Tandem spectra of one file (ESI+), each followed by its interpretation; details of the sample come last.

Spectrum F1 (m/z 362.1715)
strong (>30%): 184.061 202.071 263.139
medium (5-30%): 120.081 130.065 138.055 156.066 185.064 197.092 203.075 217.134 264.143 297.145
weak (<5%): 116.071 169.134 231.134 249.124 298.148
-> Ion C18H24N3O5+, likely [M+H]+ of C18H23N3O5; structure open. Elutes at 176 s.
Peak formulas, by exact mass: 297.145 C14H21N2O5+; 263.139 C14H19N2O3+; 249.124 C13H17N2O3+; 231.134 C10H19N2O4+; 217.134 C13H17N2O+; 202.071 C8H12NO5+; 197.092 C9H13N2O3+; 184.061 C8H10NO4+; 156.066 C7H10NO3+; 138.055 C7H8NO2+; 130.065 C9H8N+; 116.071 C5H10NO2+

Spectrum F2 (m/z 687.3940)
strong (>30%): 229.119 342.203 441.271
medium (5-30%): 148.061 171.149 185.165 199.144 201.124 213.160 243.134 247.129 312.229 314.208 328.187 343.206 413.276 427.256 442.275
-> Ion C31H55N6O11+, likely [M+H]+ of C31H54N6O11; structure open. Elutes at 166 s.
Peak formulas, by exact mass: 427.256 C20H35N4O6+; 413.276 C20H37N4O5+; 342.203 C16H28N3O5+; 328.187 C15H26N3O5+; 314.208 C15H28N3O4+; 312.229 C16H30N3O3+; 247.129 C10H19N2O5+; 243.134 C11H19N2O4+; 229.119 C10H17N2O4+; 213.160 C11H21N2O2+; 201.124 C9H17N2O3+; 199.144 C10H19N2O2+; 185.165 C10H21N2O+; 171.149 C9H19N2O+; 148.061 C5H10NO4+

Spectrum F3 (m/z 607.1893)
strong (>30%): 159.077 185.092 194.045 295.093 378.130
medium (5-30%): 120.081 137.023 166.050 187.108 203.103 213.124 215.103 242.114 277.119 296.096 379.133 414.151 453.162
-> Ion C26H31N4O13+, likely [M+H]+ of C26H30N4O13; structure open. Likely class: Peptidomimetics. Elutes at 184 s.
Ranked candidates for C26H30N4O13 [M+H]+: Bacillibactin C, CC(O)C(NC(=O)CNC(=O)c1cccc(O)c1O)C(=O)OC(C)C(NC(=O)CNC(=O)c1cccc(O)c1O)C(=O)O, p=0.44; not listed, p=0.56
Peak formulas, by exact mass: 414.151 C17H24N3O9+; 378.130 C17H20N3O7+; 295.093 C13H15N2O6+; 277.119 C14H17N2O4+; 242.114 C10H16N3O4+; 215.103 C9H15N2O4+; 213.124 C10H17N2O3+; 203.103 C8H15N2O4+; 194.045 C9H8NO4+; 187.108 C8H15N2O3+; 185.092 C8H13N2O3+; 166.050 C8H8NO3+; 159.077 C6H11N2O3+; 137.023 C7H5O3+

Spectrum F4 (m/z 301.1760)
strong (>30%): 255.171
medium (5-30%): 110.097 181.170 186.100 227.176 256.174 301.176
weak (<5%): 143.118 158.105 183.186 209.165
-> Ion C14H25N2O5+, likely [M+H]+ of C14H24N2O5; structure open. Likely class: Carboxylic acids and derivatives. Elutes at 158 s.
Peak formulas, by exact mass: 301.176 precursor; 255.171 C13H23N2O3+; 227.176 C12H23N2O2+; 181.170 C11H21N2+; 110.097 C7H12N+

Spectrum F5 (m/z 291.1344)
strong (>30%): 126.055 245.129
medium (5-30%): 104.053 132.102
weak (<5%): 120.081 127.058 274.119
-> Ion C15H19N2O4+, likely [M+H]+ of C15H18N2O4; structure open. Elutes at 179 s.
Peak formulas, by exact mass: 245.129 C14H17N2O2+; 132.102 C6H14NO2+; 126.055 C6H8NO2+

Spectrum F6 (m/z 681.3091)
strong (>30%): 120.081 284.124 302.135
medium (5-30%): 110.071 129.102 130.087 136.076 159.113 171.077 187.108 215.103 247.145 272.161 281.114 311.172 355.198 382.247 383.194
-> Ion C30H45N6O12+, likely [M+H]+ of C30H44N6O12; structure open. Elutes at 158 s.
Peak formulas, by exact mass: 383.194 C17H27N4O6+; 382.247 C20H34N2O5+•; 355.198 C16H27N4O5+; 311.172 C14H23N4O4+; 302.135 C12H20N3O6+; 284.124 C12H18N3O5+; 281.114 C13H17N2O5+; 272.161 C12H22N3O4+; 247.145 C14H19N2O2+; 215.103 C9H15N2O4+; 187.108 C8H15N2O3+; 171.077 C7H11N2O3+; 159.113 C7H15N2O2+; 136.076 C8H10NO+; 130.087 C6H12NO2+; 110.071 C5H8N3+

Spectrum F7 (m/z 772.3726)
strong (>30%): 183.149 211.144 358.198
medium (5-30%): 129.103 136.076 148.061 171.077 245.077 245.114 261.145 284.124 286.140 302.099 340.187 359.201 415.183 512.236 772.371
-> Ion C33H54N7O14+, likely [M+H]+ of C33H53N7O14; structure open. Likely class: Polypeptides. Elutes at 143 s.
Peak formulas, by exact mass: 772.371 precursor; 415.183 C17H27N4O8+; 358.198 C16H28N3O6+; 340.187 C16H26N3O5+; 302.099 C11H16N3O7+; 286.140 C12H20N3O5+; 284.124 C12H18N3O5+; 261.145 C11H21N2O5+; 245.114 C10H17N2O5+; 245.077 C9H13N2O6+; 211.144 C11H19N2O2+; 183.149 C10H19N2O+; 171.077 C7H11N2O3+; 148.061 C5H10NO4+; 136.076 C8H10NO+

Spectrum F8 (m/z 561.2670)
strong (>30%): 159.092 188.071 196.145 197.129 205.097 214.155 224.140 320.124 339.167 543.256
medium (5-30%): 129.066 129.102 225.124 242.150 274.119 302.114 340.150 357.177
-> Ion C26H37N6O8+, likely [M+H]+ of C26H36N6O8; structure open. Likely class: Polypeptides. Elutes at 180 s.
Ranked candidates for C26H36N6O8 [M+H]+: CCC(C)C(NC(=O)C(N)CCC(N)=O)C(=O)NC(CC(=O)O)C(=O)NC(Cc1c[nH]c2ccccc12)C(=O)O (in silico), p=0.10; CC(C)CC(NC(=O)C(N)CCC(N)=O)C(=O)NC(CC(=O)O)C(=O)NC(Cc1c[nH]c2ccccc12)C(=O)O (in silico), p=0.10; not listed, p=0.80
Peak formulas, by exact mass: 543.256 C26H35N6O7+; 357.177 C15H25N4O6+; 340.150 C15H22N3O6+; 339.167 C15H23N4O5+; 320.124 C15H18N3O5+; 302.114 C15H16N3O4+; 274.119 C14H16N3O3+; 242.150 C11H20N3O3+; 225.124 C11H17N2O3+; 224.140 C11H18N3O2+; 214.155 C10H20N3O2+; 205.097 C11H13N2O2+; 197.129 C10H17N2O2+; 196.145 C10H18N3O+; 188.071 C11H10NO2+; 159.092 C10H11N2+; 129.066 C5H9N2O2+

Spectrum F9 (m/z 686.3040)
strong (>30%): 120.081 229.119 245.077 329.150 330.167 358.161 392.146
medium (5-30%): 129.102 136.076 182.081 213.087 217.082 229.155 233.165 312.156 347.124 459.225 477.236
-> Ion C33H44N5O11+, likely [M+H]+ of C33H43N5O11; structure open. Elutes at 173 s.
Peak formulas, by exact mass: 459.225 C23H31N4O6+; 392.146 C18H22N3O7+; 358.161 C15H24N3O7+; 347.124 C17H19N2O6+; 330.167 C14H24N3O6+; 329.150 C18H21N2O4+; 312.156 C14H22N3O5+; 245.077 C9H13N2O6+; 233.165 C14H21N2O+; 229.155 C11H21N2O3+; 229.119 C10H17N2O4+; 217.082 C8H13N2O5+; 213.087 C9H13N2O4+; 182.081 C9H12NO3+; 136.076 C8H10NO+

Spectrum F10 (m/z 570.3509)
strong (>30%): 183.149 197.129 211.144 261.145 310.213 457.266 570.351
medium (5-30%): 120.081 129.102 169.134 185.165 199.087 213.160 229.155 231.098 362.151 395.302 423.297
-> Ion C27H48N5O8+, likely [M+H]+ of C27H47N5O8; structure open. Elutes at 176 s.
Peak formulas, by exact mass: 570.351 precursor; 457.266 C21H37N4O7+; 395.302 C21H39N4O3+; 310.213 C16H28N3O3+; 261.145 C11H21N2O5+; 231.098 C9H15N2O5+; 229.155 C11H21N2O3+; 213.160 C11H21N2O2+; 211.144 C11H19N2O2+; 199.087 C12H11N2O+; 197.129 C10H17N2O2+; 185.165 C10H21N2O+; 183.149 C10H19N2O+; 169.134 C9H17N2O+

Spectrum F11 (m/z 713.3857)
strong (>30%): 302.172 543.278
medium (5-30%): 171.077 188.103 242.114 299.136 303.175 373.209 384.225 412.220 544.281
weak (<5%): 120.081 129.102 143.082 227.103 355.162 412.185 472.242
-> The ion is C34H54N6NaO9+. This ion alone may not settle the call. Elutes at 164 s.
Peak formulas, by exact mass: 412.220 C18H30N5O6+; 384.225 C17H30N5O5+; 373.209 C16H29N4O6+; 302.172 C13H24N3O5+; 299.136 C12H19N4O5+; 242.114 C10H16N3O4+; 188.103 C7H14N3O3+; 171.077 C7H11N2O3+; 143.082 C6H11N2O2+

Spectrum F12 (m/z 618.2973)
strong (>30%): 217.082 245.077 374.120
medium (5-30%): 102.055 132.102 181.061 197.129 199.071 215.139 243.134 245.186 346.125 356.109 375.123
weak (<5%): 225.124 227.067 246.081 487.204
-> Ion C26H44N5O12+, likely [M+H]+ of C26H43N5O12; structure open. Elutes at 171 s.
Peak formulas, by exact mass: 487.204 C20H31N4O10+; 374.120 C14H20N3O9+; 356.109 C14H18N3O8+; 346.125 C13H20N3O8+; 245.186 C12H25N2O3+; 245.077 C9H13N2O6+; 243.134 C11H19N2O4+; 225.124 C11H17N2O3+; 217.082 C8H13N2O5+; 215.139 C10H19N2O3+; 199.071 C8H11N2O4+; 197.129 C10H17N2O2+; 181.061 C8H9N2O3+; 132.102 C6H14NO2+; 102.055 C4H8NO2+

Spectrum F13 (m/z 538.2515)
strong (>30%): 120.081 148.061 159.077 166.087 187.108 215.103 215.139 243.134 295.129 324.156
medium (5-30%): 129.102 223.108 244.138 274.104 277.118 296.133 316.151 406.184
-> Ion C24H36N5O9+, likely [M+H]+ of C24H35N5O9; structure open. Elutes at 151 s.
Peak formulas, by exact mass: 406.184 C19H26N4O6+•; 324.156 C15H22N3O5+; 316.151 C13H22N3O6+; 295.129 C14H19N2O5+; 277.118 C14H17N2O4+; 274.104 C10H16N3O6+; 243.134 C11H19N2O4+; 223.108 C11H15N2O3+; 215.139 C10H19N2O3+; 215.103 C9H15N2O4+; 187.108 C8H15N2O3+; 166.087 C9H12NO2+; 159.077 C6H11N2O3+; 148.061 C5H10NO4+

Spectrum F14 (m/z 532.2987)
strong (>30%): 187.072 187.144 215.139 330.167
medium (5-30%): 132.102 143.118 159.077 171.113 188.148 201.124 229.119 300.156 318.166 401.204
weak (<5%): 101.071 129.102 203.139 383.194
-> Ion C23H42N5O9+, likely [M+H]+ of C23H41N5O9; structure open. Likely class: Carboxylic acids and derivatives. Elutes at 155 s.
Peak formulas, by exact mass: 401.204 C17H29N4O7+; 383.194 C17H27N4O6+; 330.167 C14H24N3O6+; 318.166 C13H24N3O6+; 300.156 C13H22N3O5+; 229.119 C10H17N2O4+; 215.139 C10H19N2O3+; 203.139 C9H19N2O3+; 201.124 C9H17N2O3+; 187.144 C9H19N2O2+; 187.072 C7H11N2O4+; 171.113 C8H15N2O2+; 159.077 C6H11N2O3+; 143.118 C7H15N2O+; 132.102 C6H14NO2+

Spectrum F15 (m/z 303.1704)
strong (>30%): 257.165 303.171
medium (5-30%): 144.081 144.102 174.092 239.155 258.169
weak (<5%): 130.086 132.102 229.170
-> Ion C17H23N2O3+, likely [M+H]+ of C17H22N2O3; structure open. Elutes at 195 s.
Peak formulas, by exact mass: 303.171 precursor; 257.165 C16H21N2O+; 239.155 C16H19N2+; 174.092 C11H12NO+; 144.102 C7H14NO2+; 144.081 C10H10N+

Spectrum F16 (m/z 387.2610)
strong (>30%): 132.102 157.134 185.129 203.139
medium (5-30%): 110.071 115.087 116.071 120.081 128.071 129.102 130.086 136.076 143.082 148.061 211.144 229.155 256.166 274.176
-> Ion C18H35N4O5+, likely [M+H]+ of C18H34N4O5; structure open. Elutes at 144 s.
Peak formulas, by exact mass: 274.176 C12H24N3O4+; 256.166 C12H22N3O3+; 229.155 C11H21N2O3+; 211.144 C11H19N2O2+; 203.139 C9H19N2O3+; 185.129 C9H17N2O2+; 157.134 C8H17N2O+; 148.061 C5H10NO4+; 143.082 C6H11N2O2+; 136.076 C8H10NO+; 132.102 C6H14NO2+; 130.086 C6H12NO2+; 128.071 C6H10NO2+; 116.071 C5H10NO2+; 115.087 C5H11N2O+; 110.071 C5H8N3+

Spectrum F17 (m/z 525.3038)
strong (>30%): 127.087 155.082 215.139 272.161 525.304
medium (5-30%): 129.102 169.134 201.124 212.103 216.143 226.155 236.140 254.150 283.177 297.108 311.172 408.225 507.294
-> Ion C24H41N6O7+, likely [M+H]+ of C24H40N6O7; structure open. Likely class: Polypeptides. Elutes at 129 s.
Ranked candidates for C24H40N6O7 [M+H]+: CC(C)C(NC(=O)C1CCCN1C(=O)CNC(=O)C(NC(=O)C1CCCN1C(=O)CN)C(C)C)C(=O)O (in silico), p=0.21; not listed, p=0.79
Peak formulas, by exact mass: 525.304 precursor; 507.294 C24H39N6O6+; 408.225 C19H30N5O5+; 311.172 C14H23N4O4+; 297.108 C13H17N2O6+; 283.177 C13H23N4O3+; 272.161 C12H22N3O4+; 254.150 C12H20N3O3+; 236.140 C12H18N3O2+; 226.155 C11H20N3O2+; 215.139 C10H19N2O3+; 212.103 C9H14N3O3+; 201.124 C9H17N2O3+; 169.134 C9H17N2O+; 155.082 C7H11N2O2+; 127.087 C6H11N2O+

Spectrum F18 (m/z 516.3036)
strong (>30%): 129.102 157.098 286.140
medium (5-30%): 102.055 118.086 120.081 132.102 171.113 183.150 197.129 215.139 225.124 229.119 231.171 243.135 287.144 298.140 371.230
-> Ion C23H42N5O8+, likely [M+H]+ of C23H41N5O8; structure open. Elutes at 160 s.
Peak formulas, by exact mass: 371.230 C17H31N4O5+; 298.140 C13H20N3O5+; 286.140 C12H20N3O5+; 243.135 C11H19N2O4+; 231.171 C11H23N2O3+; 229.119 C10H17N2O4+; 225.124 C11H17N2O3+; 215.139 C10H19N2O3+; 197.129 C10H17N2O2+; 183.150 C10H19N2O+; 171.113 C8H15N2O2+; 157.098 C7H13N2O2+; 132.102 C6H14NO2+; 118.086 C5H12NO2+; 102.055 C4H8NO2+

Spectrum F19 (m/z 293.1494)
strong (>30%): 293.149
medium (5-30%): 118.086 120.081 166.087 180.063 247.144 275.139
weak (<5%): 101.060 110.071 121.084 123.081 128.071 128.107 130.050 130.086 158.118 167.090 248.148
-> Ion formula probably C15H21N2O4+. Elutes at 174 s.
Peak formulas, by exact mass: 293.149 precursor; 275.139 C15H19N2O3+; 247.144 C14H19N2O2+; 166.087 C9H12NO2+; 130.086 C6H12NO2+; 130.050 C5H8NO3+; 123.081 C8H11O+; 118.086 C5H12NO2+

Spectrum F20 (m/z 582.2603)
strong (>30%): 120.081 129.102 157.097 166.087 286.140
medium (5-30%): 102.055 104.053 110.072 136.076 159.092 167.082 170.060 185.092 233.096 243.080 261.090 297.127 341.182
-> Ion C26H40N5O8S+, likely [M+H]+ of C26H39N5O8S; structure open. Elutes at 189 s.
Ranked candidates for C26H39N5O8S [M+H]+: CSCCC(NC(=O)C(CCC(=O)O)NC(=O)C(NC(=O)CN)C(C)C)C(=O)NC(Cc1ccccc1)C(=O)O (in silico), p=0.16; not listed, p=0.84
Peak formulas, by exact mass: 341.182 C15H25N4O5+; 286.140 C12H20N3O5+; 185.092 C8H13N2O3+; 167.082 C8H11N2O2+; 166.087 C9H12NO2+; 159.092 C10H11N2+; 157.097 C7H13N2O2+; 136.076 C8H10NO+; 110.072 C5H8N3+; 104.053 C4H10NS+; 102.055 C4H8NO2+

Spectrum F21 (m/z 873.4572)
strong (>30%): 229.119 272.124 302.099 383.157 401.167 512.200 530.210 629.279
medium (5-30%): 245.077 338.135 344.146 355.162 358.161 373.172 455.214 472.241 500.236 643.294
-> Ion C38H65N8O15+, likely [M+H]+ of C38H64N8O15; structure open. Elutes at 198 s.
Peak formulas, by exact mass: 643.294 C27H43N6O12+; 629.279 C26H41N6O12+; 512.200 C21H30N5O10+; 500.236 C21H34N5O9+; 373.172 C15H25N4O7+; 358.161 C15H24N3O7+; 344.146 C14H22N3O7+; 338.135 C15H20N3O6+; 302.099 C11H16N3O7+; 272.124 C11H18N3O5+; 245.077 C9H13N2O6+; 229.119 C10H17N2O4+

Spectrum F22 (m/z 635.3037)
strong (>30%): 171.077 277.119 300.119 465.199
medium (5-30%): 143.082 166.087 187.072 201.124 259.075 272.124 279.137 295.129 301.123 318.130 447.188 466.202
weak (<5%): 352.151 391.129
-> Ion C29H43N6O10+, likely [M+H]+ of C29H42N6O10; structure open. Likely class: Carboxylic acids and derivatives. Elutes at 158 s.
Peak formulas, by exact mass: 465.199 C21H29N4O8+; 447.188 C21H27N4O7+; 352.151 C16H22N3O6+; 318.130 C12H20N3O7+; 300.119 C12H18N3O6+; 295.129 C14H19N2O5+; 277.119 C14H17N2O4+; 272.124 C11H18N3O5+; 259.075 C18H11O2+; 201.124 C9H17N2O3+; 187.072 C7H11N2O4+; 171.077 C7H11N2O3+; 166.087 C9H12NO2+; 143.082 C6H11N2O2+

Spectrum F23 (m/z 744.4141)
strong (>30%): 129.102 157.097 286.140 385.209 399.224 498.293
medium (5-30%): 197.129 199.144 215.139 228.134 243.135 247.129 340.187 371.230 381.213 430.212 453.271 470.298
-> Ion C33H58N7O12+, likely [M+H]+ of C33H57N7O12; structure open. Likely class: Polypeptides. Elutes at 175 s.
Peak formulas, by exact mass: 399.224 C18H31N4O6+; 385.209 C17H29N4O6+; 371.230 C17H31N4O5+; 340.187 C16H26N3O5+; 286.140 C12H20N3O5+; 247.129 C10H19N2O5+; 228.134 C10H18N3O3+; 215.139 C10H19N2O3+; 199.144 C10H19N2O2+; 197.129 C10H17N2O2+; 157.097 C7H13N2O2+

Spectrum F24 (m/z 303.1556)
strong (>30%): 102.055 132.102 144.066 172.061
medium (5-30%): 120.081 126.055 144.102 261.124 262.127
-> Ion C13H23N2O6+, likely [M+H]+ of C13H22N2O6; structure open. Elutes at 135 s.
Peak formulas, by exact mass: 172.061 C7H10NO4+; 144.102 C7H14NO2+; 144.066 C6H10NO3+; 132.102 C6H14NO2+; 126.055 C6H8NO2+; 102.055 C4H8NO2+

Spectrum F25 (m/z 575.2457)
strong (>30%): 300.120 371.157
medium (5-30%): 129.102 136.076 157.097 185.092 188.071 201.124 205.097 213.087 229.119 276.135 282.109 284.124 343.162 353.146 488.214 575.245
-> Ion C26H35N6O9+, likely [M+H]+ of C26H34N6O9; structure open. Elutes at 143 s.
Ranked candidates for C26H34N6O9 [M+H]+: CC(NC(=O)C(CC(=O)O)NC(=O)C1CCCN1C(=O)C(N)CO)C(=O)NC(Cc1c[nH]c2ccccc12)C(=O)O (in silico), p=0.16; not listed, p=0.84
Peak formulas, by exact mass: 575.245 precursor; 488.214 C23H30N5O7+; 371.157 C15H23N4O7+; 353.146 C15H21N4O6+; 343.162 C14H23N4O6+; 300.120 C12H18N3O6+; 284.124 C12H18N3O5+; 282.109 C12H16N3O5+; 276.135 C14H18N3O3+; 213.087 C9H13N2O4+; 205.097 C11H13N2O2+; 201.124 C9H17N2O3+; 188.071 C11H10NO2+; 185.092 C8H13N2O3+; 157.097 C7H13N2O2+; 136.076 C8H10NO+

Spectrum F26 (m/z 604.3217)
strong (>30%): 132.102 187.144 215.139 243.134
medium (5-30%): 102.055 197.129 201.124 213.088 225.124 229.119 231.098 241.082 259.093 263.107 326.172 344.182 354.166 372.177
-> Ion C26H46N5O11+, likely [M+H]+ of C26H45N5O11; structure open. Elutes at 156 s.
Peak formulas, by exact mass: 372.177 C16H26N3O7+; 354.166 C16H24N3O6+; 344.182 C15H26N3O6+; 326.172 C15H24N3O5+; 263.107 C18H15O2+; 259.093 C10H15N2O6+; 243.134 C11H19N2O4+; 241.082 C10H13N2O5+; 231.098 C9H15N2O5+; 229.119 C10H17N2O4+; 225.124 C11H17N2O3+; 215.139 C10H19N2O3+; 213.088 C9H13N2O4+; 201.124 C9H17N2O3+; 197.129 C10H17N2O2+; 187.144 C9H19N2O2+; 132.102 C6H14NO2+; 102.055 C4H8NO2+

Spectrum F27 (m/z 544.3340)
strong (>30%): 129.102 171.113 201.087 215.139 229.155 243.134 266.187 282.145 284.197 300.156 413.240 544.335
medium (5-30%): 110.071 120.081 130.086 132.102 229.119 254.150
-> Ion C25H46N5O8+, likely [M+H]+ of C25H45N5O8; structure open. Elutes at 179 s.
Peak formulas, by exact mass: 544.335 precursor; 413.240 C19H33N4O6+; 300.156 C13H22N3O5+; 284.197 C14H26N3O3+; 282.145 C13H20N3O4+; 266.187 C14H24N3O2+; 254.150 C12H20N3O3+; 243.134 C11H19N2O4+; 229.155 C11H21N2O3+; 229.119 C10H17N2O4+; 215.139 C10H19N2O3+; 201.087 C8H13N2O4+; 171.113 C8H15N2O2+; 132.102 C6H14NO2+; 130.086 C6H12NO2+; 110.071 C5H8N3+

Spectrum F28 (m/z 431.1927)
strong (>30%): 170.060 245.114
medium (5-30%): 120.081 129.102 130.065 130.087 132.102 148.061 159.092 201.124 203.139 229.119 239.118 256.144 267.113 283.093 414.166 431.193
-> The ion is C21H27N4O6+. Elutes at 138 s.
Peak formulas, by exact mass: 431.193 precursor; 414.166 C21H24N3O6+; 283.093 C12H15N2O6+; 267.113 C16H15N2O2+; 256.144 C15H18N3O+; 245.114 C10H17N2O5+; 239.118 C15H15N2O+; 229.119 C10H17N2O4+; 203.139 C9H19N2O3+; 201.124 C9H17N2O3+; 170.060 C11H8NO+; 159.092 C10H11N2+; 148.061 C5H10NO4+; 132.102 C6H14NO2+; 130.087 C6H12NO2+; 130.065 C9H8N+

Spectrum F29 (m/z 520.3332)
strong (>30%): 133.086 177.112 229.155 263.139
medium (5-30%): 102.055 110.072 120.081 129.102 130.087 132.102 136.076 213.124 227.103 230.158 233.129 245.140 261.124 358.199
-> The ion is C22H50NO12+. Likely class: Organooxygen compounds. Elutes at 165 s.
Peak formulas, by exact mass: 177.112 C8H17O4+; 133.086 C6H13O3+

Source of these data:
Source: Bacillus sp. BK100
Acquired on: Q Exactive
Sample: method: C18 reverse phase, positive mode, Q Exactive; material: culture supernatant; extract: methanol-water (1:1); strain: Bacillus sp. BK100; medium: R2A
Data set: Populus trees 153 microbial isolates
Keywords: Populus tree, Plant-microbiome
Accession: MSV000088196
